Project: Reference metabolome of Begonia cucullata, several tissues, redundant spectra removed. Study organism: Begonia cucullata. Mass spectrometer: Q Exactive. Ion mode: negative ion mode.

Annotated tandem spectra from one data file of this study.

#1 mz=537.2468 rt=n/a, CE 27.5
strong (>30%): 537.2466 [C24H42O11P- (precursor)] 152.9958 [C3H6O5P-] 291.1965 [C18H27O3-] 78.9590 [O3P-]
medium (5-30%): 309.2069 [C18H29O4-] 247.2068 [C17H27O-] 165.1285 [C11H17O-]
weak (<5%): 163.1130 [C11H15O-] 171.0068 [C3H8O6P-] 227.0320 96.9696 [H2O4P-] 292.2000 445.1989 181.1233 [C11H17O2-] 273.1859 [C18H25O2-] 179.1438 [C12H19O-] 193.1597 [C13H21O-] 310.2095 245.0423
-> Ion C24H42O11P-, likely [M-H]- of C24H43O11P; structure open. Likely class: Glycerophospholipids.

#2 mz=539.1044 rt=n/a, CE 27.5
strong (>30%): 85.0295 [C4H5O2-] 129.0195 [C5H5O4-]
medium (5-30%): 167.0350 [C8H7O4-] 197.0456 [C9H9O5-] 57.0345 [C3H5O-] 111.0088 [C5H3O3-] 173.0092 [C6H5O6-] 147.0300 [C5H7O5-] 121.0297 [C7H5O2-] 123.0453 [C7H7O2-] 191.0200 [C6H7O7-] 153.0557 [C8H9O3-] 265.0718 [C13H13O6-] 327.0725 [C14H15O9-] 297.0615 [C13H13O8-]
weak (<5%): 235.0614 [C12H11O5-] 359.0616 83.0139 [C4H3O2-]
-> Ion C23H23O15-, likely [M-H]- of C23H24O15; structure open. Likely class: Organooxygen compounds.
Chance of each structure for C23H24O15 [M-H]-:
  COc1cc(C(=O)OC(C(=O)O)C(O)C(O)C(OC(=O)c2cc(OC)c(O)c(OC)c2)C(=O)O)ccc1O (in silico), p=0.11
  other, p=0.89

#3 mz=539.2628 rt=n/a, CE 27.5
strong (>30%): 539.2623 [C24H44O11P- (precursor)] 293.2123 [C18H29O3-] 152.9958 [C3H6O5P-] 311.2228 [C18H31O4-]
medium (5-30%): 78.9590 [O3P-] 59.0138 [C2H3O2-] 61.9883
weak (<5%): 163.1124 [C11H15O-] 249.2227 [C17H29O-] 227.0323 [C6H12O7P-] 294.2160 171.0064 [C3H8O6P-] 96.9697 [H2O4P-]
-> The ion is C24H44O11P-. Likely class: Glycerophospholipids.

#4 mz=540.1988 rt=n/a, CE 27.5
strong (>30%): 152.0717 [C8H10NO2-] 192.0667 [C10H10NO3-] 357.1456 [C19H21N2O5- (loss of C8H9NO4)] 122.0612 [C7H8NO-] 325.1192 [C18H17N2O4-]
medium (5-30%): 160.0404 [C9H6NO2-] 508.1726 [C26H26N3O8- (loss of CH4O)] 138.0562 [C7H8NO2-] 464.1830 [C25H26N3O6- (loss of C2H4O3)] 190.0510 [C10H8NO3-] 355.1304 [C19H19N2O5- (loss of C8H11NO4)] 540.1989 [C27H30N3O9- (precursor)] 61.9883 107.0376 116.0506 [C8H6N-] 164.0718 [C9H10NO2-]
weak (<5%): 132.0459 [C8H6NO-] 85.0296 [C4H5O2-] 522.1876 59.0139 [C2H3O2-]
-> Ion C27H30N3O9-, likely [M-H]- of C27H31N3O9; structure open.

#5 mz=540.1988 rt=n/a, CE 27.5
strong (>30%): 152.0717 [C8H10NO2-] 192.0667 [C10H10NO3-] 357.1456 [C19H21N2O5- (loss of C8H9NO4)] 122.0612 [C7H8NO-] 325.1192 [C18H17N2O4-]
medium (5-30%): 160.0404 [C9H6NO2-] 508.1726 [C26H26N3O8- (loss of CH4O)] 138.0562 [C7H8NO2-] 464.1830 [C25H26N3O6- (loss of C2H4O3)] 190.0510 [C10H8NO3-] 355.1304 [C19H19N2O5- (loss of C8H11NO4)] 540.1989 [C27H30N3O9- (precursor)] 61.9883 107.0376 116.0506 [C8H6N-] 164.0718 [C9H10NO2-]
weak (<5%): 132.0459 [C8H6NO-] 85.0296 [C4H5O2-] 522.1876 59.0139 [C2H3O2-]
-> Ion C27H30N3O9-, likely [M-H]- of C27H31N3O9; structure open.

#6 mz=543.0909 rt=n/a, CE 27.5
strong (>30%): 345.0612 [C11H18ClO10- (loss of C12H6O3)] 330.0378 315.0144
medium (5-30%): 61.9883 96.9601 110.9758 287.0194 507.1151 [C23H23O13- (loss of HCl)] 59.0138 [C2H3O2-] 483.2433 85.0294 [C4H5O2-] 346.0649 71.0139 [C3H3O2-]
-> The ion is C23H24ClO13-.

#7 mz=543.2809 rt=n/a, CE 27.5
strong (>30%): 289.1809 [C18H25O3-] 307.1916 [C18H27O4-] 253.0927 [C9H17O8-]
medium (5-30%): 245.1910 [C17H25O-] 59.0138 [C2H3O2-] 128.0354 191.1445 [C13H19O-] 163.1129 [C11H15O-] 171.0773 101.0244 [C4H5O3-] 89.0244 [C3H5O3-] 71.0139 [C3H3O2-] 61.9882 185.1183 [C10H17O3-] 225.1129 [C12H17O4-] 543.2758 207.1019 290.1835
weak (<5%): 125.0970 [C8H13O-] 123.0452 [C7H7O2-]
-> The ion is C27H43O11-.

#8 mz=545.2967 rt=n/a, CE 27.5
strong (>30%): 309.2069 [C18H29O4-]
medium (5-30%): 291.1965 [C18H27O3-] 545.2963 [C27H45O11- (precursor)] 253.0928 [C9H17O8-] 59.0138 [C2H3O2-]
weak (<5%): 101.0244 [C4H5O3-] 310.2104 71.0138 [C3H3O2-] 89.0245 [C3H5O3-]
-> The ion is C27H45O11-.

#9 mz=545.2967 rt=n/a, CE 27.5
strong (>30%): 309.2070 [C18H29O4-]
medium (5-30%): 291.1966 [C18H27O3-] 253.0928 [C9H17O8-] 545.2963 [C27H45O11- (precursor)] 59.0137 [C2H3O2-] 101.0245 [C4H5O3-] 310.2106
weak (<5%): 71.0138 [C3H3O2-] 247.2067 [C17H27O-] 89.0244 [C3H5O3-]
-> The ion is C27H45O11-.

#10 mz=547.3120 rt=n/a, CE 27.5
strong (>30%): 311.2226 [C18H31O4-] 293.2122 [C18H29O3-]
medium (5-30%): 253.0927 [C9H17O8-] 59.0138 [C2H3O2-] 312.2262
weak (<5%): 89.0244 [C3H5O3-] 71.0138 [C3H3O2-] 101.0245 [C4H5O3-]
-> The ion is C27H47O11-.

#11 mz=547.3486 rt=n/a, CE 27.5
strong (>30%): 59.0138 [C2H3O2-] 487.3276 [C26H47O8- (loss of C2H4O2)]
medium (5-30%): 505.3383 [C26H49O9- (loss of C2H2O)] 71.0138 [C3H3O2-] 85.0295 [C4H5O2-] 101.0245 [C4H5O3-] 343.2850 113.0245 [C5H5O3-]
weak (<5%): 83.0139 [C4H3O2-] 488.3305
-> The ion is C28H51O10-.

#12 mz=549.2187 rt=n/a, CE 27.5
strong (>30%): 88.9881 [C2HO4-]
medium (5-30%): 60.9931 [CHO3-] 59.0138 [C2H3O2-] 61.9883 87.0087 [C3H3O3-] 89.0245 [C3H5O3-]
weak (<5%): 116.9286
-> Level 4: C24H37O14-.

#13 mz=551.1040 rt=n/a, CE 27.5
strong (>30%): 85.0295 [C4H5O2-] 389.0723 [C15H17O12- (loss of C9H6O3)] 191.0198 [C6H7O7-]
medium (5-30%): 147.0300 [C5H7O5-] 57.0345 [C3H5O-] 129.0195 [C5H5O4-] 209.0302 [C6H9O8-] 197.0452 [C9H9O5-]
weak (<5%): 59.0139 [C2H3O2-] 121.0297 [C7H5O2-] 111.0090 [C5H3O3-] 135.0453 [C8H7O2-]
-> Ion C24H23O15-, likely [M-H]- of C24H24O15; structure open.
Chance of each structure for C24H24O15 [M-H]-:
  COc1cc(C(=O)OC(C(=O)O)C(O)C(O)C(OC(=O)C=Cc2ccc(O)c(O)c2)C(=O)O)cc(OC)c1O (in silico), p=0.08
  COc1cc(C(=O)OC(C(=O)O)C(O)C(OC(=O)C=Cc2ccc(O)c(O)c2)C(O)C(=O)O)cc(OC)c1O (in silico), p=0.03
  COc1cc(C(=O)OC(C(O)C(=O)O)C(O)C(OC(=O)C=Cc2ccc(O)c(O)c2)C(=O)O)cc(OC)c1O (in silico), p=0.03
  other, p=0.86

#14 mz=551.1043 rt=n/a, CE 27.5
strong (>30%): 85.0295 [C4H5O2-] 191.0198 [C6H7O7-] 389.0724 [C15H17O12- (loss of C9H6O3)]
medium (5-30%): 147.0300 [C5H7O5-] 129.0194 [C5H5O4-] 57.0345 [C3H5O-] 135.0453 [C8H7O2-] 209.0302 [C6H9O8-] 179.0351 [C9H7O4-] 197.0455 [C9H9O5-] 59.0138 [C2H3O2-]
weak (<5%): 111.0088 [C5H3O3-] 121.0295 [C7H5O2-] 173.0088 [C6H5O6-]
-> Ion C24H23O15-, likely [M-H]- of C24H24O15; structure open.
Chance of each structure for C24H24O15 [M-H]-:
  COc1cc(C(=O)OC(C(=O)O)C(O)C(O)C(OC(=O)C=Cc2ccc(O)c(O)c2)C(=O)O)cc(OC)c1O (in silico), p=0.08
  COc1cc(C(=O)OC(C(=O)O)C(O)C(OC(=O)C=Cc2ccc(O)c(O)c2)C(O)C(=O)O)cc(OC)c1O (in silico), p=0.03
  COc1cc(C(=O)OC(C(O)C(=O)O)C(O)C(OC(=O)C=Cc2ccc(O)c(O)c2)C(=O)O)cc(OC)c1O (in silico), p=0.03
  other, p=0.86

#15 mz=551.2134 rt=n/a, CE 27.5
strong (>30%): 339.1235 [C20H19O5-] 59.0138 [C2H3O2-] 89.0244 [C3H5O3-] 71.0138 [C3H3O2-]
medium (5-30%): 101.0245 [C4H5O3-] 119.0351 [C4H7O4-] 85.0295 [C4H5O2-] 324.1001 [C19H16O5-•] 113.0245 [C5H5O3-] 109.0295 [C6H5O2-] 551.2136 [C27H35O12- (precursor)] 179.0560 [C6H11O6-] 136.0165 151.0399 [C8H7O3-] 61.9883 149.0458 [C5H9O5-] 187.0401 [C11H7O3-] 340.1263 519.1879 [C26H31O11- (loss of CH4O)]
weak (<5%): 202.0634 507.2828 309.0762 88.9882 [C2HO4-] 161.0453 [C6H9O5-] 323.0929
-> Ion C27H35O12-, likely [M-H]- of C27H36O12; structure open.
Chance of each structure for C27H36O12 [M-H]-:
  COc1cc(C(OC)C2COC(c3ccc(O)c(OC)c3)C2COC2OC(CO)C(O)C(O)C2O)ccc1O (in silico), p=0.13
  other, p=0.87

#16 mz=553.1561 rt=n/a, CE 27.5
strong (>30%): 197.0454 [C9H9O5-] 121.0295 [C7H5O2-] 153.0557 [C8H9O3-] 553.1558 [C25H29O14- (precursor)]
medium (5-30%): 182.0220 [C8H6O5-•] 355.1030 123.0088 137.0244 [C7H5O3-] 166.9984 181.0142 [C8H5O5-] 125.0244 [C6H5O3-] 97.0294 [C5H5O2-] 138.0322
-> The ion is C25H29O14-.

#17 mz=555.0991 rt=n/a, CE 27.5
strong (>30%): 85.0295 [C4H5O2-] 129.0195 [C5H5O4-] 191.0197 [C6H7O7-]
medium (5-30%): 183.0298 [C8H7O5-] 147.0298 [C5H7O5-] 389.0729 [C15H17O12- (loss of C8H6O4)] 57.0345 [C3H5O-] 197.0455 [C9H9O5-] 209.0302 [C6H9O8-] 111.0088 [C5H3O3-] 173.0092 [C6H5O6-] 107.0139 121.0296 [C7H5O2-] 124.0167 139.0402 [C7H7O3-]
weak (<5%): 153.0560 [C8H9O3-] 168.0064 327.0721 [C14H15O9-] 375.0567 [C14H15O12- (loss of C9H8O4)] 265.0706
-> Ion C23H23O16-, likely [M-H]- of C23H24O16; structure open. Likely class: Organooxygen compounds.
Chance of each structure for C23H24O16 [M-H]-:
  COc1cc(C(=O)OC(C(=O)O)C(O)C(O)C(OC(=O)c2cc(OC)c(O)c(OC)c2)C(=O)O)cc(O)c1O (in silico), p=0.12
  other, p=0.88

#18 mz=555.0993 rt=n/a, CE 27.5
strong (>30%): 85.0295 [C4H5O2-] 389.0724 [C15H17O12- (loss of C8H6O4)] 191.0197 [C6H7O7-]
medium (5-30%): 129.0194 [C5H5O4-] 197.0455 [C9H9O5-] 147.0300 [C5H7O5-] 57.0345 [C3H5O-] 209.0302 [C6H9O8-] 121.0296 [C7H5O2-] 111.0088 [C5H3O3-] 183.0300 [C8H7O5-] 173.0090 [C6H5O6-] 59.0138 [C2H3O2-]
weak (<5%): 153.0557 [C8H9O3-]
-> Ion C23H23O16-, likely [M-H]- of C23H24O16; structure open. Likely class: Organooxygen compounds.
Chance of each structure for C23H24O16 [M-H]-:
  COc1cc(C(=O)OC(C(=O)O)C(O)C(O)C(OC(=O)c2cc(OC)c(O)c(OC)c2)C(=O)O)cc(O)c1O (in silico), p=0.12
  other, p=0.88

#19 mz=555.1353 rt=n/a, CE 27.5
strong (>30%): 197.0454 [C9H9O5-] 121.0296 [C7H5O2-] 153.0557 [C8H9O3-]
medium (5-30%): 85.0295 [C4H5O2-] 182.0222 [C8H6O5-•] 313.0928 [C14H17O8-] 357.0826 [C15H17O10- (loss of C9H10O5)]
weak (<5%): 123.0089 375.0935 [C15H19O11- (loss of C9H8O4)] 129.0193 [C5H5O4-] 265.0718 [C13H13O6-]
-> Ion C24H27O15-, likely [M-H]- of C24H28O15; structure open.

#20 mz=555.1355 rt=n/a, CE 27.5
strong (>30%): 197.0454 [C9H9O5-] 121.0295 [C7H5O2-] 153.0557 [C8H9O3-]
medium (5-30%): 85.0295 [C4H5O2-] 182.0220 [C8H6O5-•] 313.0926 357.0828 [C15H17O10- (loss of C9H10O5)] 123.0087
weak (<5%): 166.9984 265.0717 [C13H13O6-]
-> Ion C24H27O15-, likely [M-H]- of C24H28O15; structure open.

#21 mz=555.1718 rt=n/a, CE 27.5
strong (>30%): 197.0454 [C9H9O5-] 165.0556 [C9H9O3-] 150.0322 [C8H6O3-•] 555.1710 [C25H31O14- (precursor)] 182.0220 [C8H6O5-•] 195.0661 [C10H11O4-] 393.1182
medium (5-30%): 166.9985 153.0557 [C8H9O3-] 121.0296 [C7H5O2-] 123.0088 149.0244 [C8H5O3-] 239.0557 [C11H11O6-] 85.0294 [C4H5O2-] 138.0323 122.0374
weak (<5%): 180.0422 137.0243 [C7H5O3-] 265.0709
-> Ion C25H31O14-, likely [M-H]- of C25H32O14; structure open.

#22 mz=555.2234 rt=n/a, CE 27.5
strong (>30%): 507.2021 [C29H31O8- (loss of CH4O2)] 150.0322 [C8H6O3-•] 165.0557 [C9H9O3-] 195.0663 [C10H11O4-] 359.1498 [C20H23O6- (loss of C10H12O4)]
medium (5-30%): 149.0244 [C8H5O3-] 555.2238 [C30H35O10- (precursor)] 151.0402 [C8H7O3-] 344.1265 [C19H20O6-•] 181.0506 [C9H9O4-] 122.0376 [C7H6O2-•] 508.2057 109.0295 [C6H5O2-] 123.0452 [C7H7O2-] 461.1594 313.1077 133.0295 [C8H5O2-] 241.0512 [C14H9O4-] 164.0481
weak (<5%): 299.0917 121.0297 [C7H5O2-]
-> The ion is C30H35O10-.
